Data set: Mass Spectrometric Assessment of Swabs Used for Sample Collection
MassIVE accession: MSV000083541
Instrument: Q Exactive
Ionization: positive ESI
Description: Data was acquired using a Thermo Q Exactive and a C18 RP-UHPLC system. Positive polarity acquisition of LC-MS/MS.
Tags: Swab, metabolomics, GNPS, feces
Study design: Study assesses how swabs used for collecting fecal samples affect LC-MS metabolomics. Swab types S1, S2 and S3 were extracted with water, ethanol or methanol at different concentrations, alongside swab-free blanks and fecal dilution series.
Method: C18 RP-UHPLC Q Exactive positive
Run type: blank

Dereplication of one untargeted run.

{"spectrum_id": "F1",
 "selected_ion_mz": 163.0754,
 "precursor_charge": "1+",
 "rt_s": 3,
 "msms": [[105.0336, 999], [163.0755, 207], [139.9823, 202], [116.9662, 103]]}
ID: The ion is C10H11O2+. Estimated probability 1.00.
Peaks: 105.0336 = C7H5O+ (C3H6O lost); 163.0755 = C10H11O2+ precursor
Candidates for C10H10O2 [M+H]+, with the chance of each: Allyl benzoate, C=CCOC(=O)c1ccccc1, p=0.48; Benzoylacetone, CC(=O)CC(=O)c1ccccc1, p=0.17; not listed, p=0.35

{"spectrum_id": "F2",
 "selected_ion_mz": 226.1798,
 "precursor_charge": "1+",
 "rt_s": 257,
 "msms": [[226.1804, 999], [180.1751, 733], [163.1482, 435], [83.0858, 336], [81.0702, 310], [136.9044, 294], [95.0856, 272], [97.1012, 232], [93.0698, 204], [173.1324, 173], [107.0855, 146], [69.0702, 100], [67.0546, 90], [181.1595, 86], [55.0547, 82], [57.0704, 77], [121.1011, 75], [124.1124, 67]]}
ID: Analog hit: FA 13:1;O2 | [M+H-H2O]+ | delta -0.9840 | +HN -O. That gives C13H24NO2+. The scaffold is a hypothesis.
Peaks: 55.0547 = C4H7+ (C9H17NO2 lost); 57.0704 = C4H9+ (C9H15NO2 lost); 67.0546 = C5H7+ (C8H17NO2 lost); 69.0702 = C5H9+ (C8H15NO2 lost); 81.0702 = C6H9+ (C7H15NO2 lost); 83.0858 = C6H11+ (C7H13NO2 lost); 93.0698 = C7H9+ (C6H15NO2 lost); 95.0856 = C7H11+ (C6H13NO2 lost); 97.1012 = C7H13+ (C6H11NO2 lost); 107.0855 = C8H11+ (C5H13NO2 lost); 121.1011 = C9H13+ (C4H11NO2 lost); 124.1124 = C8H14N+ (C5H10O2 lost); 163.1482 = C12H19+ (CH5NO2 lost); 180.1751 = C12H22N+ (CH2O2 lost); 181.1595 = C12H21O+ (CH3NO lost); 226.1804 = C13H24NO2+ precursor

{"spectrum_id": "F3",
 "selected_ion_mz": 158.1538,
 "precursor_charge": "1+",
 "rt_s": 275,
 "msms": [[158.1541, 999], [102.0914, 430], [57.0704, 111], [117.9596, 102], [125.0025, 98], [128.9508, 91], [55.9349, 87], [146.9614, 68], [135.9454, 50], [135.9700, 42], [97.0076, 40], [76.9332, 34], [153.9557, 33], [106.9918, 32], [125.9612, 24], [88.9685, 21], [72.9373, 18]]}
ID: Ion C9H20NO+, likely [M+H]+ of C9H19NO; structure open. Estimated probability 0.92.
Peaks: 57.0704 = C4H9+ (C5H11NO lost); 102.0914 = C5H12NO+ (C4H8 lost); 158.1541 = C9H20NO+ precursor

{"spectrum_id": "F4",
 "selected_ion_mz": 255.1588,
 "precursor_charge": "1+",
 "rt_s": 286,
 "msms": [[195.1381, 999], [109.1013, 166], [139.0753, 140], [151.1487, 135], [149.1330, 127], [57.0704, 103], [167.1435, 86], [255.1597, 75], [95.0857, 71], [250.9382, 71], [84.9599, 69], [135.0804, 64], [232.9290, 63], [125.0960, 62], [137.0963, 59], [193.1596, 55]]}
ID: Ion C14H23O4+, likely [M+H]+ of C14H22O4; structure open. Estimated probability 0.90.
Peaks: 57.0704 = C4H9+ (C10H14O4 lost); 95.0857 = C7H11+ (C7H12O4 lost); 109.1013 = C8H13+ (C6H10O4 lost); 125.0960 = C8H13O+ (C6H10O3 lost); 135.0804 = C9H11O+ (C5H12O3 lost); 137.0963 = C9H13O+ (C5H10O3 lost); 139.0753 = C8H11O2+ (C6H12O2 lost); 149.1330 = C11H17+ (C3H6O4 lost); 151.1487 = C11H19+ (C3H4O4 lost); 167.1435 = C11H19O+ (C3H4O3 lost); 193.1596 = C13H21O+ (CH2O3 lost); 195.1381 = C12H19O2+ (C2H4O2 lost); 255.1597 = C14H23O4+ precursor

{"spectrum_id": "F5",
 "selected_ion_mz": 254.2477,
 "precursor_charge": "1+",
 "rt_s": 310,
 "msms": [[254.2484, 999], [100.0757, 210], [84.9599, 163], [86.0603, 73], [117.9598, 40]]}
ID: The ion is C16H32NO+. Estimated probability 0.99.
Peaks: 86.0603 = C4H8NO+ (C12H24 lost); 100.0757 = C5H10NO+ (C11H22 lost); 254.2484 = C16H32NO+ precursor

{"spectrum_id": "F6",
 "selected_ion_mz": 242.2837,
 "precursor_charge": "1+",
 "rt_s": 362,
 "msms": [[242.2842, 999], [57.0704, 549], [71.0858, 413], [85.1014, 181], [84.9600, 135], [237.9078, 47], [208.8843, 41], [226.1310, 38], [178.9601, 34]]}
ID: The ion is C16H36N+. Class: Organonitrogen compounds. Estimated probability 1.00.
Peaks: 57.0704 = C4H9+ (C12H27N lost); 71.0858 = C5H11+ (C11H25N lost); 85.1014 = C6H13+ (C10H23N lost); 242.2842 = C16H36N+ precursor

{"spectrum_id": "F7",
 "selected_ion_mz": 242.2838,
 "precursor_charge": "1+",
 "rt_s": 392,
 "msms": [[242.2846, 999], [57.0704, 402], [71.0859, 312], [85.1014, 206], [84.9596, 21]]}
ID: The ion is C16H36N+. Class: Organonitrogen compounds. Estimated probability 1.00.
Peaks: 57.0704 = C4H9+ (C12H27N lost); 71.0859 = C5H11+ (C11H25N lost); 85.1014 = C6H13+ (C10H23N lost); 242.2846 = C16H36N+ precursor

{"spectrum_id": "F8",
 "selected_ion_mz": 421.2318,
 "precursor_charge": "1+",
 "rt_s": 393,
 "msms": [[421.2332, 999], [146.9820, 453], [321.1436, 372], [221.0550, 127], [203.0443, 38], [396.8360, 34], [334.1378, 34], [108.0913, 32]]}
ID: Ion C18H39NaO7P+, likely [M+Na]+ of C18H39O7P; structure open. Estimated probability 1.00.
Peaks: 146.9820 = C2H5NaO4P+; 203.0443 = C6H13NaO4P+; 221.0550 = C6H15NaO5P+; 321.1436 = C12H27NaO6P+ (C6H12O lost); 421.2332 = C18H39NaO7P+ precursor
Candidates for C18H39O7P [M+Na]+, with the chance of each: Tri(butoxyethyl)phosphate, CCCCOCCOP(=O)(OCCOCCCC)OCCOCCCC, p=0.15; not listed, p=0.85

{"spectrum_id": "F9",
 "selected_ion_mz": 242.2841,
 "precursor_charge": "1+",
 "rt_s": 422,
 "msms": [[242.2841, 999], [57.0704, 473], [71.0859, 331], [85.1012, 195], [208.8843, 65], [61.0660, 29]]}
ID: The ion is C16H36N+. Estimated probability 1.00.
Peaks: 57.0704 = C4H9+ (C12H27N lost); 71.0859 = C5H11+ (C11H25N lost); 85.1012 = C6H13+ (C10H23N lost); 242.2841 = C16H36N+ precursor

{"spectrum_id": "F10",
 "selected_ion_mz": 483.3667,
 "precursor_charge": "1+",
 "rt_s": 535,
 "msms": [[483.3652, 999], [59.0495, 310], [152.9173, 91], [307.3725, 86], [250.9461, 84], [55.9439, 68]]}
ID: No confident match or formula.

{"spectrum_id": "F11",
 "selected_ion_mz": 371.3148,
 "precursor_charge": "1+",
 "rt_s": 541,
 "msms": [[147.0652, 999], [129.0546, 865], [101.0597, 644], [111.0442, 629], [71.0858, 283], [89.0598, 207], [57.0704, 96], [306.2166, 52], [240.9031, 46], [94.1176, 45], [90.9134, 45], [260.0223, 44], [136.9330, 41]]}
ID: Formula C22H42O4, ion [M+H]+. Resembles Di(2-ethylhexyl) adipate (CCCCC(CC)COC(=O)CCCCC(=O)OCC(CC)CCCC) but not peak for peak; possibly an isomer.
Peaks: 57.0704 = C4H9+; 71.0858 = C5H11+; 101.0597 = C5H9O2+; 111.0442 = C6H7O2+; 129.0546 = C6H9O3+; 147.0652 = C6H11O4+

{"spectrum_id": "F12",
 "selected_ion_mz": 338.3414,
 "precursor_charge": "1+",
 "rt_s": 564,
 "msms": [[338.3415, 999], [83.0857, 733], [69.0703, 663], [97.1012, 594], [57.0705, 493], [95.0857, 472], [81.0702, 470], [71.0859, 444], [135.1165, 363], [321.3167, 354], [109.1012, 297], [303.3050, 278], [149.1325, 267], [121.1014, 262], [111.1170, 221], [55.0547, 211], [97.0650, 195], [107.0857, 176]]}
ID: Lipid FA 22:1 amide (C22H43NO, [M+H]+), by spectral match. Compound class: fatty acid amide.
Peaks: 55.0547 = C4H7+; 57.0705 = C4H9+; 69.0703 = C5H9+; 71.0859 = C5H11+; 81.0702 = C6H9+; 83.0857 = C6H11+; 95.0857 = C7H11+; 97.0650 = C6H9O+; 97.1012 = C7H13+; 107.0857 = C8H11+; 109.1012 = C8H13+; 111.1170 = C8H15+; 121.1014 = C9H13+; 135.1165 = C10H15+; 149.1325 = C11H17+ (C11H27NO lost); 303.3050 = C22H39+ (H2O + NH3 lost); 321.3167 = C22H41O+ (NH3 lost); 338.3415 = C22H44NO+ precursor
